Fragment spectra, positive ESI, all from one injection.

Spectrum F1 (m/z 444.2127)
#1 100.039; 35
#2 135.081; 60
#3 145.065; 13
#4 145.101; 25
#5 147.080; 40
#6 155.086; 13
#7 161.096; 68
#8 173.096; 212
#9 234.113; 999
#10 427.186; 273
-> Ion formula C23H30N3O6+; adduct and structure open. Likely class: Benzene and substituted derivatives. (p = 1.00). RT = 491 s.
Peaks: m/z 135.081 C9H11O+; m/z 147.080 C10H11O+; m/z 161.096 C11H13O+; m/z 173.096 C12H13O+; m/z 234.113 C13H16NO3+; m/z 427.186 C23H27N2O6+ loss of NH3

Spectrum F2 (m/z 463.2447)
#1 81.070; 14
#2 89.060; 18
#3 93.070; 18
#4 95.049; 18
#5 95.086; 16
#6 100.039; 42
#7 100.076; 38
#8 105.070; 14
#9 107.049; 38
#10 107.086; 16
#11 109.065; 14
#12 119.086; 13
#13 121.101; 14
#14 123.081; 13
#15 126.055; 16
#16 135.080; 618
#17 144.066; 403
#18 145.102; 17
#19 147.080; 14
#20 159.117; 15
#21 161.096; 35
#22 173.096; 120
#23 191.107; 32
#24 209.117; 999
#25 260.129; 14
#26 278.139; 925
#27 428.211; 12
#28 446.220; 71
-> Ion C24H35N2O7+, likely [M+NH4]+ of C24H31NO7; structure open. (p = 0.92). RT = 435 s.
Peaks: m/z 100.039 C4H6NO2+; m/z 135.080 C9H11O+; m/z 144.066 C6H10NO3+; m/z 173.096 C12H13O+; m/z 209.117 C12H17O3+; m/z 278.139 C15H20NO4+ loss of C9H15NO3

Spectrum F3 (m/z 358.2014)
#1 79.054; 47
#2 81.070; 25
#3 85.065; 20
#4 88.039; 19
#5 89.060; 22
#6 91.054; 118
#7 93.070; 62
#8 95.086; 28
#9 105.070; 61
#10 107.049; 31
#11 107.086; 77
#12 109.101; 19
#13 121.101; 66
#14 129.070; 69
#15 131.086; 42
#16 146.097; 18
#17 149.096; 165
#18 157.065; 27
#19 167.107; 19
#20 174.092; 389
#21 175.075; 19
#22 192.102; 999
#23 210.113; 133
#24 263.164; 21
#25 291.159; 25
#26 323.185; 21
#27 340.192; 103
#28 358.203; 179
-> Ion formula C21H28NO4+; adduct and structure open. (p = 0.99). RT = 532 s.
Peaks: m/z 79.054 C6H7+; m/z 91.054 C7H7+; m/z 93.070 C7H9+; m/z 105.070 C8H9+; m/z 107.086 C8H11+; m/z 121.101 C9H13+; m/z 129.070 C10H9+; m/z 131.086 C10H11+; m/z 149.096 C10H13O+; m/z 174.092 C11H12NO+ loss of C10H16O3; m/z 192.102 C11H14NO2+ loss of C10H14O2; m/z 210.113 C11H16NO3+ loss of C10H12O; m/z 340.192 C21H26NO3+ loss of H2O; m/z 358.203 C21H28NO4+ (precursor)

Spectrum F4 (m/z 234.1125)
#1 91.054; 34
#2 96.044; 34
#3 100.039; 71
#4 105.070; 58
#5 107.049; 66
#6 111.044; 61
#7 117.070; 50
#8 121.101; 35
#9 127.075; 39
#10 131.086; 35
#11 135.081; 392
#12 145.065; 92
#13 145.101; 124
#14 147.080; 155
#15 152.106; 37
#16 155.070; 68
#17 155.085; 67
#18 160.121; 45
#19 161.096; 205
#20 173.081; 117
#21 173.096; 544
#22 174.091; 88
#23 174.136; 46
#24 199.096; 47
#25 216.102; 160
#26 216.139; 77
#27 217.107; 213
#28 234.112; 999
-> Ion C13H16NO3+, likely [M+H]+ of C13H15NO3; structure open. (p = 0.91). RT = 449 s.
Peaks: m/z 91.054 C7H7+ loss of C6H9NO3; m/z 96.044 C5H6NO+ loss of C8H10O2; m/z 100.039 C4H6NO2+ loss of C9H10O; m/z 105.070 C8H9+ loss of C5H7NO3; m/z 107.049 C7H7O+ loss of C6H9NO2; m/z 111.044 C6H7O2+ loss of C7H9NO; m/z 117.070 C9H9+ loss of C4H7NO3; m/z 121.101 C9H13+ loss of C4H3NO3; m/z 127.075 C7H11O2+ loss of C6H5NO; m/z 131.086 C10H11+ loss of C3H5NO3; m/z 135.081 C9H11O+ loss of C4H5NO2; m/z 145.065 C10H9O+ loss of C3H7NO2; m/z 145.101 C11H13+ loss of C2H3NO3; m/z 147.080 C10H11O+ loss of C3H5NO2; m/z 152.106 C9H14NO+ loss of C4H2O2; m/z 155.070 C8H11O3+ loss of C5H5N; m/z 155.085 C12H11+ loss of CH5NO3; m/z 161.096 C11H13O+ loss of C2H3NO2; m/z 173.096 C12H13O+ loss of CH3NO2; m/z 174.091 C11H12NO+ loss of C2H4O2; m/z 216.102 C13H14NO2+ loss of H2O; m/z 234.112 C13H16NO3+ (precursor)

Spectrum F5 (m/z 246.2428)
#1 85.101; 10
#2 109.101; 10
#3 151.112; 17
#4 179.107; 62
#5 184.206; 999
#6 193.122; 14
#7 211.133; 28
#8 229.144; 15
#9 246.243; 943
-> Ion C14H32NO2+, likely [M+H]+ of C14H31NO2; structure open. (p = 0.98). RT = 436 s.
Peaks: m/z 184.206 C12H26N+ loss of C2H6O2; m/z 246.243 C14H32NO2+ (precursor)
Ranked candidates for C14H31NO2 [M+H]+: 2-[2-(decylamino)ethoxy]ethanol, CCCCCCCCCCNCCOCCO 34%; other 66%

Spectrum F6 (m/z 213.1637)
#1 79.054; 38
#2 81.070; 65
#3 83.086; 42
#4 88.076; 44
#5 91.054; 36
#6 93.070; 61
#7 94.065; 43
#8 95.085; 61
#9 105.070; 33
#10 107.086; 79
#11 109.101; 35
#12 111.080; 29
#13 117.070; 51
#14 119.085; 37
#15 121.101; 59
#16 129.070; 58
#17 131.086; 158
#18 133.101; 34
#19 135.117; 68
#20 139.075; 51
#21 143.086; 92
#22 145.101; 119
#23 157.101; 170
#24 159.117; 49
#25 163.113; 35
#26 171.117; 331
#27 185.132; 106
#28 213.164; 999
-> Ion formula C16H21+; adduct and structure open. (p = 1.00). RT = 558 s.
Peaks: m/z 79.054 C6H7+ loss of C10H14; m/z 81.070 C6H9+ loss of C10H12; m/z 83.086 C6H11+ loss of C10H10; m/z 91.054 C7H7+ loss of C9H14; m/z 93.070 C7H9+ loss of C9H12; m/z 95.085 C7H11+ loss of C9H10; m/z 105.070 C8H9+ loss of C8H12; m/z 107.086 C8H11+ loss of C8H10; m/z 109.101 C8H13+ loss of C8H8; m/z 117.070 C9H9+ loss of C7H12; m/z 119.085 C9H11+ loss of C7H10; m/z 121.101 C9H13+ loss of C7H8; m/z 129.070 C10H9+ loss of C6H12; m/z 131.086 C10H11+ loss of C6H10; m/z 133.101 C10H13+ loss of C6H8; m/z 135.117 C10H15+ loss of C6H6; m/z 143.086 C11H11+ loss of C5H10; m/z 145.101 C11H13+ loss of C5H8; m/z 157.101 C12H13+ loss of C4H8; m/z 159.117 C12H15+ loss of C4H6; m/z 171.117 C13H15+ loss of C3H6; m/z 185.132 C14H17+ loss of C2H4; m/z 213.164 C16H21+ (precursor)

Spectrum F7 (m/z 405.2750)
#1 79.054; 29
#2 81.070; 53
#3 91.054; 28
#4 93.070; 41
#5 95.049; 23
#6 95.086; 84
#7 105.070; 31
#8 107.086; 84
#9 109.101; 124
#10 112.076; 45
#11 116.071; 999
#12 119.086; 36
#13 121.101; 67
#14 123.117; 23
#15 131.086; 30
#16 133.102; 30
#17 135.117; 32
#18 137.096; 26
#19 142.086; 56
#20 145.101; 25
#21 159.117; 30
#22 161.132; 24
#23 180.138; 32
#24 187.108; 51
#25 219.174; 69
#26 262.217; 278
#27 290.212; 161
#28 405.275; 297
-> Ion formula C23H37N2O4+; adduct and structure open. (p = 0.98). RT = 601 s.
Peaks: m/z 81.070 C6H9+; m/z 93.070 C7H9+; m/z 95.086 C7H11+; m/z 107.086 C8H11+; m/z 109.101 C8H13+; m/z 112.076 C6H10NO+; m/z 116.071 C5H10NO2+; m/z 121.101 C9H13+; m/z 142.086 C7H12NO2+; m/z 187.108 C8H15N2O3+; m/z 219.174 C15H23O+ loss of C8H14N2O3; m/z 262.217 C17H28NO+ loss of C6H9NO3; m/z 290.212 C18H28NO2+ loss of C5H9NO2; m/z 405.275 C23H37N2O4+ (precursor)

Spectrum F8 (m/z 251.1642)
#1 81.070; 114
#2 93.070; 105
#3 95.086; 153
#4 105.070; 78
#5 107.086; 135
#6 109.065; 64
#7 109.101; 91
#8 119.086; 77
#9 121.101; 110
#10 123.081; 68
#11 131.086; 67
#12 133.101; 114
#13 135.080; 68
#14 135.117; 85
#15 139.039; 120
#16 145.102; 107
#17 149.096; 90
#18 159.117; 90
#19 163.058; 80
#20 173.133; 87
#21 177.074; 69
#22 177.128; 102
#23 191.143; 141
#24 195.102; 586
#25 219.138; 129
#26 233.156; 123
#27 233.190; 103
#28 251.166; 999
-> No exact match. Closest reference: alpha-Cyperone, C=C(C)C1C=C2C(C)C(=O)CCC2(C)CC1 ([M+H]+ 219.1743), shifted by +31.9898 (+O2). 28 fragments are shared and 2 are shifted. That gives C15H22O3 ([M+H]+). The link is tentative. RT = 590 s.
Peaks: m/z 81.070 C6H9+ loss of C9H14O3; m/z 93.070 C7H9+ loss of C8H14O3; m/z 95.086 C7H11+ loss of C8H12O3; m/z 105.070 C8H9+ loss of C7H14O3; m/z 107.086 C8H11+ loss of C7H12O3; m/z 109.065 C7H9O+ loss of C8H14O2; m/z 109.101 C8H13+ loss of C7H10O3; m/z 119.086 C9H11+ loss of C6H12O3; m/z 121.101 C9H13+ loss of C6H10O3; m/z 123.081 C8H11O+ loss of C7H12O2; m/z 131.086 C10H11+ loss of C5H12O3; m/z 133.101 C10H13+ loss of C5H10O3; m/z 135.080 C9H11O+ loss of C6H12O2; m/z 135.117 C10H15+ loss of C5H8O3; m/z 145.102 C11H13+ loss of C4H10O3; m/z 149.096 C10H13O+ loss of C5H10O2; m/z 159.117 C12H15+ loss of C3H8O3; m/z 173.133 C13H17+ loss of C2H6O3; m/z 177.128 C12H17O+ loss of C3H6O2; m/z 191.143 C13H19O+ loss of C2H4O2; m/z 195.102 C11H15O3+ loss of C4H8; m/z 251.166 C15H23O3+ (precursor)

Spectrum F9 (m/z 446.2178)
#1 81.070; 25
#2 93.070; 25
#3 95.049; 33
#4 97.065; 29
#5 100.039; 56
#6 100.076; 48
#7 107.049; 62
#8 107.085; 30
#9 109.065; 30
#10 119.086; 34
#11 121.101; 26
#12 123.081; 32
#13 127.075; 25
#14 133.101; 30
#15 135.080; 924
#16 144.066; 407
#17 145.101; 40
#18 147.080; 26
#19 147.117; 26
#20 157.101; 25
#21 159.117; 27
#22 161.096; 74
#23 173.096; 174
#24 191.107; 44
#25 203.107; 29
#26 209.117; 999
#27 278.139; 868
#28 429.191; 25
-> Ion formula C24H32NO7+; adduct and structure open. Likely class: Benzene and substituted derivatives. (p = 0.98). RT = 435 s.
Peaks: m/z 100.039 C4H6NO2+; m/z 100.076 C5H10NO+; m/z 107.049 C7H7O+; m/z 135.080 C9H11O+; m/z 144.066 C6H10NO3+; m/z 145.101 C11H13+; m/z 161.096 C11H13O+; m/z 173.096 C12H13O+; m/z 191.107 C12H15O2+; m/z 209.117 C12H17O3+; m/z 278.139 C15H20NO4+ loss of C9H12O3

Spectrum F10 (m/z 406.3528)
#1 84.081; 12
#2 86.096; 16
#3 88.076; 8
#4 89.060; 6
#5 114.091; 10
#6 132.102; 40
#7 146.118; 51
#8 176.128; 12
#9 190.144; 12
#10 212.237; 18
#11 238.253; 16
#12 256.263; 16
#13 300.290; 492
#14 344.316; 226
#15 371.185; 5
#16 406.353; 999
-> Ion formula C22H48NO5+; adduct and structure open. (p = 0.98). RT = 520 s.
Peaks: m/z 132.102 C6H14NO2+; m/z 146.118 C7H16NO2+; m/z 300.290 C18H38NO2+ loss of C4H10O3; m/z 344.316 C20H42NO3+ loss of C2H6O2; m/z 406.353 C22H48NO5+ (precursor)

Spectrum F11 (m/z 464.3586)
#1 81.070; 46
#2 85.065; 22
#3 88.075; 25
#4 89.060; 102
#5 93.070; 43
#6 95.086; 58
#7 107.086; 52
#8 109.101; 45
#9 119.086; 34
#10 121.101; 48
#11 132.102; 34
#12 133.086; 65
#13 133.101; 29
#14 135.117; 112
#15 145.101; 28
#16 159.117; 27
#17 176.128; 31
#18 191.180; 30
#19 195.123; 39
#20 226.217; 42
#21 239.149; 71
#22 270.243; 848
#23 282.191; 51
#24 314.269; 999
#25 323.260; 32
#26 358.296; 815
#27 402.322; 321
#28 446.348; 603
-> Ion C24H50NO7+, likely [M+H]+ of C24H49NO7; structure open. (p = 0.86). RT = 590 s.
Peaks: m/z 81.070 C6H9+; m/z 93.070 C7H9+; m/z 95.086 C7H11+; m/z 107.086 C8H11+; m/z 109.101 C8H13+; m/z 121.101 C9H13+; m/z 135.117 C10H15+; m/z 226.217 C14H28NO+; m/z 239.149 C10H23O6+; m/z 270.243 C16H32NO2+ loss of C8H18O5; m/z 282.191 C12H28NO6+ loss of C12H22O; m/z 314.269 C18H36NO3+ loss of C6H14O4; m/z 358.296 C20H40NO4+ loss of C4H10O3; m/z 402.322 C22H44NO5+ loss of C2H6O2; m/z 446.348 C24H48NO6+ loss of H2O
Ranked candidates for C24H49NO7 [M+H]+: CCCCCCCCCCCC(=O)N(CCOCCOCCO)CCOCCOCCO (in silico) 22%; other 78%

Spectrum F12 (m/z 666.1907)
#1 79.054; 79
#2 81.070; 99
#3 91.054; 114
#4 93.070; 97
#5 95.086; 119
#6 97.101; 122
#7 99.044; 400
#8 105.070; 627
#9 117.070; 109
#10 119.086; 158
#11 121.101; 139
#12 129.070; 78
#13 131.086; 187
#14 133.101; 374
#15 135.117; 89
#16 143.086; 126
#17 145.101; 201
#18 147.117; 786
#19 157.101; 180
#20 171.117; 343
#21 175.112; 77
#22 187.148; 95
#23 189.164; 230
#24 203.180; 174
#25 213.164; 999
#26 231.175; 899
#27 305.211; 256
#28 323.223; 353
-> C23H40NO19S+ fits the precursor and fragments; [M+H]+ of C23H39NO19S. Structure not assigned. RT = 600 s.
Peaks: m/z 79.054 C6H7+; m/z 81.070 C6H9+; m/z 91.054 C7H7+; m/z 93.070 C7H9+; m/z 95.086 C7H11+; m/z 97.101 C7H13+; m/z 99.044 C5H7O2+; m/z 105.070 C8H9+; m/z 117.070 C9H9+; m/z 119.086 C9H11+; m/z 121.101 C9H13+; m/z 129.070 C10H9+; m/z 131.086 C10H11+; m/z 133.101 C10H13+; m/z 135.117 C10H15+; m/z 143.086 C11H11+; m/z 145.101 C11H13+; m/z 147.117 C11H15+; m/z 157.101 C12H13+; m/z 171.117 C13H15+; m/z 175.112 C12H15O+; m/z 187.148 C14H19+; m/z 189.164 C14H21+; m/z 203.180 C15H23+; m/z 213.164 C16H21+; m/z 231.175 C16H23O+; m/z 305.211 C19H29O3+; m/z 323.223 C19H31O4+

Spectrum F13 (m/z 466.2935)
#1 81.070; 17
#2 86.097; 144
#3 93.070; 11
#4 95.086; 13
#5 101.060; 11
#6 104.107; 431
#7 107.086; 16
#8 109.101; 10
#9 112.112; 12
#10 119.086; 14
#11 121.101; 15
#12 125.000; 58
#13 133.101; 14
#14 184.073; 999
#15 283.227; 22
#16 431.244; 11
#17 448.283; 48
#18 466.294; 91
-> [M+H]+ of LPC 14:1, C22H44NO7P (rule-based lipid annotation). RT = 562 s.
Peaks: m/z 86.097 C5H12N+; m/z 104.107 C5H14NO+; m/z 125.000 C2H6O4P+; m/z 184.073 C5H15NO4P+; m/z 448.283 C22H43NO6P+ loss of H2O; m/z 466.294 C22H45NO7P+ (precursor)

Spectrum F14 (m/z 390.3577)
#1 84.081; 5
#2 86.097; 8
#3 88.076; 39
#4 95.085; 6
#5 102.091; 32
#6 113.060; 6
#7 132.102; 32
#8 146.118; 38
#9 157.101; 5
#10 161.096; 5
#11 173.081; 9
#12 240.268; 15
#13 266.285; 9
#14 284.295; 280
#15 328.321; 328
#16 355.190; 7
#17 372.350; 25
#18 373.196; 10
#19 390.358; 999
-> Tentative composition C22H48NO4+. (p = 0.60). RT = 573 s.
Peaks: m/z 88.076 C4H10NO+; m/z 102.091 C5H12NO+; m/z 132.102 C6H14NO2+; m/z 146.118 C7H16NO2+; m/z 240.268 C16H34N+ loss of C6H14O4; m/z 284.295 C18H38NO+ loss of C4H10O3; m/z 328.321 C20H42NO2+ loss of C2H6O2; m/z 390.358 C22H48NO4+ (precursor)
Ranked candidates for C22H47NO4 [M+H]+: CCCCCCCCCCCCCCN(CCOCCO)CCOCCO 26%; other 74%

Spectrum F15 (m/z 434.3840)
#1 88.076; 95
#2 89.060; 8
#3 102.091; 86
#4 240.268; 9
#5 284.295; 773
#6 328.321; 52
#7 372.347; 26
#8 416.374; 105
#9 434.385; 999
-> Ion C24H52NO5+, likely [M+H]+ of C24H51NO5; structure open. (p = 0.94). RT = 575 s.
Peaks: m/z 88.076 C4H10NO+; m/z 102.091 C5H12NO+; m/z 284.295 C18H38NO+ loss of C6H14O4; m/z 328.321 C20H42NO2+ loss of C4H10O3; m/z 416.374 C24H50NO4+ loss of H2O; m/z 434.385 C24H52NO5+ (precursor)
Ranked candidates for C24H51NO5 [M+H]+: CCCCCCCCCCCCCCN(CCO)CCOCCOCCOCCO 30%; CCCCCCCCCCCCCCN(CCOCCO)CCOCCOCCO (in silico) 8%; other 62%

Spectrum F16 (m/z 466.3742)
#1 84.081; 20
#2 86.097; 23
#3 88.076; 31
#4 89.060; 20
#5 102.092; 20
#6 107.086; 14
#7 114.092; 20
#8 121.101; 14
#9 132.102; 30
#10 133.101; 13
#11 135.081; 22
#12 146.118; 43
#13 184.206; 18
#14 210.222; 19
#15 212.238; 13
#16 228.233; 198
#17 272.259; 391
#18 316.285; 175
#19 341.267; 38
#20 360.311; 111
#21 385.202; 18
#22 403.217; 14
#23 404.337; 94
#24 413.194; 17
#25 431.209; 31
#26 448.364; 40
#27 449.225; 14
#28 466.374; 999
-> Tentative composition C24H52NO7+. (p = 0.51). RT = 455 s.
Peaks: m/z 84.081 C5H10N+; m/z 86.097 C5H12N+; m/z 88.076 C4H10NO+; m/z 102.092 C5H12NO+; m/z 114.092 C6H12NO+; m/z 132.102 C6H14NO2+; m/z 135.081 C9H11O+; m/z 146.118 C7H16NO2+; m/z 184.206 C12H26N+; m/z 210.222 C14H28N+; m/z 228.233 C14H30NO+; m/z 272.259 C16H34NO2+ loss of C8H18O5; m/z 316.285 C18H38NO3+ loss of C6H14O4; m/z 360.311 C20H42NO4+ loss of C4H10O3; m/z 404.337 C22H46NO5+ loss of C2H6O2; m/z 448.364 C24H50NO6+ loss of H2O; m/z 466.374 C24H52NO7+ (precursor)

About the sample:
Source given for the study: environmental samples
MS platform: Q Exactive
Study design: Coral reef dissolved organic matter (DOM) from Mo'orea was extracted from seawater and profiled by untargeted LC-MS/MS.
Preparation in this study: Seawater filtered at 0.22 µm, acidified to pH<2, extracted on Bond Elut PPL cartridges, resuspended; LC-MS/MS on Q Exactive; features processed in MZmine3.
Setting: coral reef, Mo'orea
Material: seawater DOM (PPL extract)
Method: Q Exactive LC-MS/MS, PPL extract
Dataset: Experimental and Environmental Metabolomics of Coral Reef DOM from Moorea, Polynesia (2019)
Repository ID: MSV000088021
